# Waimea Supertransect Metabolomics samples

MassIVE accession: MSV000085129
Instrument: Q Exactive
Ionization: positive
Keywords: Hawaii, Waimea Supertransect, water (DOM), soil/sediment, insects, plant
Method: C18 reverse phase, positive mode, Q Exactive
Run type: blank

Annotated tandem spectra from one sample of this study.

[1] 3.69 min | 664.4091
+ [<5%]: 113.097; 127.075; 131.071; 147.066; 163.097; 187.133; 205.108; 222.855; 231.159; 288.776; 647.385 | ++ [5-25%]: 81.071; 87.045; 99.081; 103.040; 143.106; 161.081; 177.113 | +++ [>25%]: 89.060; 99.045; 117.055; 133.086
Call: Likely formula C29H58O15 ([M+NH4]+, ion C29H62NO15+). Confidence 0.96.

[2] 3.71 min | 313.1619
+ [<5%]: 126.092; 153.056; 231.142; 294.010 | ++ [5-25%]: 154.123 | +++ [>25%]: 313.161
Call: No confident match or formula.

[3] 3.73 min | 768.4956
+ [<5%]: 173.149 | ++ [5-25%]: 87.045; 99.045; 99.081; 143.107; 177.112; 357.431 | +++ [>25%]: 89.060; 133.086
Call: Likely formula C34H70O17 ([M+NH4]+, ion C34H74NO17+). Likely class: Organooxygen compounds. Confidence 0.91.
Chance of each structure for C34H70O17 [M+NH4]+: CCC(CO)(COCCOCCOCCOCCOCCOCCOCCO)COCCOCCOCCOCCOCCOCCOCCO (in silico) 7%; CCC(COCCOCCOCCOCCO)(COCCOCCOCCOCCOCCO)COCCOCCOCCOCCOCCO (in silico) 4%; none of these 89%

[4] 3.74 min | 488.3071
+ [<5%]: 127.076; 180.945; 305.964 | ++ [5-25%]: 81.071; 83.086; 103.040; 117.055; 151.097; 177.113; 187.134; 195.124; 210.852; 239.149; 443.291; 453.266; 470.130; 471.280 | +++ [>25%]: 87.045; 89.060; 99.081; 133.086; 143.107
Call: Likely formula C21H42O11 ([M+NH4]+, ion C21H46NO11+). Confidence 0.93.

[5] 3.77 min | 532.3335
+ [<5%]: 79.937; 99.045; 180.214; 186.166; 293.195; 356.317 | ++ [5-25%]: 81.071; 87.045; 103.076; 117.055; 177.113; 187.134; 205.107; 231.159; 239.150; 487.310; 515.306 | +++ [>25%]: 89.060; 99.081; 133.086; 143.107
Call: Likely formula C23H46O12 ([M+NH4]+, ion C23H50NO12+). Confidence 0.96.

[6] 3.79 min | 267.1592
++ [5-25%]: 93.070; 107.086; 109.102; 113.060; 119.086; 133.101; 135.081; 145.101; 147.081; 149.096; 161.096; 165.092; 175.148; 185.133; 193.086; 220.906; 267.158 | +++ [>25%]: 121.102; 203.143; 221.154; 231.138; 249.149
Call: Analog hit: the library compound | C=CC1(C)CC(O)C2(CCC3C(C)(C(=O)O)CCCC3(C)C2=O)C1 | [M+H]+ | delta -68.0626 | -C5H8. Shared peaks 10, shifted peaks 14. Ion C15H23O4+, neutral C15H22O4. The link is tentative.

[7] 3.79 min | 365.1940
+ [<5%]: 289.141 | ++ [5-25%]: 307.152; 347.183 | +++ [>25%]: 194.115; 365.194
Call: Likely formula C18H30O6 ([M+Na]+, ion C18H30NaO6+). Confidence 0.93.

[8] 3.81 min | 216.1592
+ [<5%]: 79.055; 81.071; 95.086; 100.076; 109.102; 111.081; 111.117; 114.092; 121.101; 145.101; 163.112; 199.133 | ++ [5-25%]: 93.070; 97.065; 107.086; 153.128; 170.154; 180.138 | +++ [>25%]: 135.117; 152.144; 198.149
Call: Likely formula C11H21NO3 ([M+H]+, ion C11H22NO3+). Confidence 1.00.
Chance of each structure for C11H21NO3 [M+H]+: 11-amino-11-oxoundecanoic acid, NC(=O)CCCCCCCCCC(=O)O (in silico) 19%; 11-amino-2-oxoundecanoic acid, NCCCCCCCCCC(=O)C(=O)O 3%; none of these 78%

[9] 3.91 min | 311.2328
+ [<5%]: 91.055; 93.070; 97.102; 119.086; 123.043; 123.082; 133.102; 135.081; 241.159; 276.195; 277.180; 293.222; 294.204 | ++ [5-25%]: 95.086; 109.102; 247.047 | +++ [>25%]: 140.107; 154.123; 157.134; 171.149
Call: Ion formula C17H31N2O3+; adduct and structure open. Likely class: Carboxylic acids and derivatives. Confidence 0.94.

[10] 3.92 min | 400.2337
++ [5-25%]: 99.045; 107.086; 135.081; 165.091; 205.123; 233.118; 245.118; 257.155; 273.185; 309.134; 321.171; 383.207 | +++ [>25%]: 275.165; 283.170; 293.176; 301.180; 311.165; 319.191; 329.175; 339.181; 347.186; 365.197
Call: Likely formula C20H30O7 ([M+NH4]+, ion C20H34NO7+). Confidence 0.94.

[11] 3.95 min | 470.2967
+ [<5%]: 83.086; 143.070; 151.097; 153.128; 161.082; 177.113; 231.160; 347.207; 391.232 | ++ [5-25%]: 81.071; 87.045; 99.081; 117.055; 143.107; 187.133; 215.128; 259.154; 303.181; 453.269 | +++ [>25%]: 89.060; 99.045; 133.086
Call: Likely formula C21H40O10 ([M+NH4]+, ion C21H44NO10+). Confidence 0.96.

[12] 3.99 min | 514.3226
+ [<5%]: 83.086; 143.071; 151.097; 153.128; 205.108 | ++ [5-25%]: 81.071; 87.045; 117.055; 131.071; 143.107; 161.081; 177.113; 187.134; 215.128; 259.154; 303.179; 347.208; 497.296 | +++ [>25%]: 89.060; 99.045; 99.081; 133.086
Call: Likely formula C23H44O11 ([M+NH4]+, ion C23H48NO11+). Confidence 0.96.

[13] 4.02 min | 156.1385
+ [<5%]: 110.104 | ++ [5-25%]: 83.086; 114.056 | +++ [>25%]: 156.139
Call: Ion formula C9H18NO+; adduct and structure open. Confidence 0.98.

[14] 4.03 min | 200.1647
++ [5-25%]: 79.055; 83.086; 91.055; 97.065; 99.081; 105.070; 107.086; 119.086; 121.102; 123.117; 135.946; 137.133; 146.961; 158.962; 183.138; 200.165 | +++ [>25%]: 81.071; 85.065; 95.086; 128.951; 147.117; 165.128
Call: Ion formula C11H22NO2+; adduct and structure open. Confidence 0.96.

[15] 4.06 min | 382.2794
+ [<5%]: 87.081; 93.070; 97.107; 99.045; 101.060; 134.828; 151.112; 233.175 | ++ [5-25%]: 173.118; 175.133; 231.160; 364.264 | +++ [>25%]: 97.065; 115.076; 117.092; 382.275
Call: Likely formula C18H36O7 ([M+NH4]+, ion C18H40NO7+). Likely class: Organooxygen compounds. Confidence 0.98.
Chance of each structure for C18H36O7 [M+NH4]+: CC(O)COC(C)COC(C)COC(C)COC(C)COCC1CO1 (in silico) 7%; CC(O)COC(C)COCC(C)OCC(C)OCC1COC(C)(C)O1 4%; CC(=O)COCC(C)OCC(C)OCC(C)OCC(C)OCC(C)O (in silico) 3%; none of these 86%

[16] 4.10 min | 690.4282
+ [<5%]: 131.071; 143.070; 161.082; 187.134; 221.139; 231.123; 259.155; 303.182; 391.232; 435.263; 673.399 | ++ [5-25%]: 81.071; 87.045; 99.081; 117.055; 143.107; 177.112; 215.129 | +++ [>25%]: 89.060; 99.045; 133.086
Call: Likely formula C31H60O15 ([M+NH4]+, ion C31H64NO15+). Likely class: Organooxygen compounds. Confidence 0.99.
Chance of each structure for C31H60O15 [M+NH4]+: C#CCOCCOCCOCCOCCOCCOCCOCCOCCOCCOCCOCCOCCOCCOCCO 19%; C=CC(=O)OCCOCCOCCOCCOCCOCCOCCOCCOCCOCCOCCOCCOCCOCC 6%; none of these 75%

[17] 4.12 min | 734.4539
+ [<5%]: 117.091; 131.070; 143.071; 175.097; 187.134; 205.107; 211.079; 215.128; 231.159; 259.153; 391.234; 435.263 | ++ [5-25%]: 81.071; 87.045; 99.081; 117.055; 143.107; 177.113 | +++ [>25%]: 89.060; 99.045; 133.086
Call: Likely formula C33H64O16 ([M+NH4]+, ion C33H68NO16+). Confidence 0.97.

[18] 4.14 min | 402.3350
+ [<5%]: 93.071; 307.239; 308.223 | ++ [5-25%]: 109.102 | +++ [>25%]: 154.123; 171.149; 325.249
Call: Unknown.

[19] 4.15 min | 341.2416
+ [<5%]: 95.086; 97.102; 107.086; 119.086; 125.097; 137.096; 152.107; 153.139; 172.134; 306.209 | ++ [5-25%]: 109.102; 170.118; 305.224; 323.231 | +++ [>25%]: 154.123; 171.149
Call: Unknown.

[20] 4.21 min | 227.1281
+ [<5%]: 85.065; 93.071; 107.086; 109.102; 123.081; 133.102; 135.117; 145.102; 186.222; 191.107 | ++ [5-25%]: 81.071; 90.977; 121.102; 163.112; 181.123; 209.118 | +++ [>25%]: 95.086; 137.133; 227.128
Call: Likely formula C12H18O4 ([M+H]+, ion C12H19O4+). Confidence 0.92.

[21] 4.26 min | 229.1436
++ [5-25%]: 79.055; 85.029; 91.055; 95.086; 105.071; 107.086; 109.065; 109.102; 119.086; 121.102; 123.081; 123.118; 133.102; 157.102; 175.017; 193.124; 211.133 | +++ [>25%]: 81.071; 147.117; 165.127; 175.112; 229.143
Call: Tentative: FA 12:2;O2 (C12H20O4, [M+H]+). Belongs to fatty acid.

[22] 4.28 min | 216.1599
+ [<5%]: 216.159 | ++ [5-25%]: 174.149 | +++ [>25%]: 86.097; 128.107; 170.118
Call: [M+H]+ of C11H21NO3: Ethyl 3-(N-butylacetamido)propionate, CCCCN(CCC(=O)OCC)C(C)=O. Likely class: Carboxylic acids and derivatives. Confidence 0.96.
Chance of each structure for C11H21NO3 [M+H]+: Ethyl 3-(N-butylacetamido)propionate, CCCCN(CCC(=O)OCC)C(C)=O 96%; none of these 4%

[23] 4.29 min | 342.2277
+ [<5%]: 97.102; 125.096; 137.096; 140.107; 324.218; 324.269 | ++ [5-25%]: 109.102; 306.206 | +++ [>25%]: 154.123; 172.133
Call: Likely formula C18H31NO5 ([M+H]+, ion C18H32NO5+). Confidence 0.98.
Chance of each structure for C18H31NO5 [M+H]+: O=C(O)CCCCCCCC(=O)NCC1(CC(=O)O)CCCCC1 (in silico) 12%; none of these 88%

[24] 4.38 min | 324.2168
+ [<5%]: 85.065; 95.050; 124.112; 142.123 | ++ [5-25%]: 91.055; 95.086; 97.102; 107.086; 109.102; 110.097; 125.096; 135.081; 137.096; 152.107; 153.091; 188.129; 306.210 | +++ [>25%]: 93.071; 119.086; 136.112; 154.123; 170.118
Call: Ion formula C18H30NO4+; adduct and structure open. Confidence 0.98.

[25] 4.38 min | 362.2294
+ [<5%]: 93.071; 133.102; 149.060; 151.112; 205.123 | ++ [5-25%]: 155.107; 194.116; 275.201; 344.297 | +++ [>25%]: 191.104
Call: Unknown.
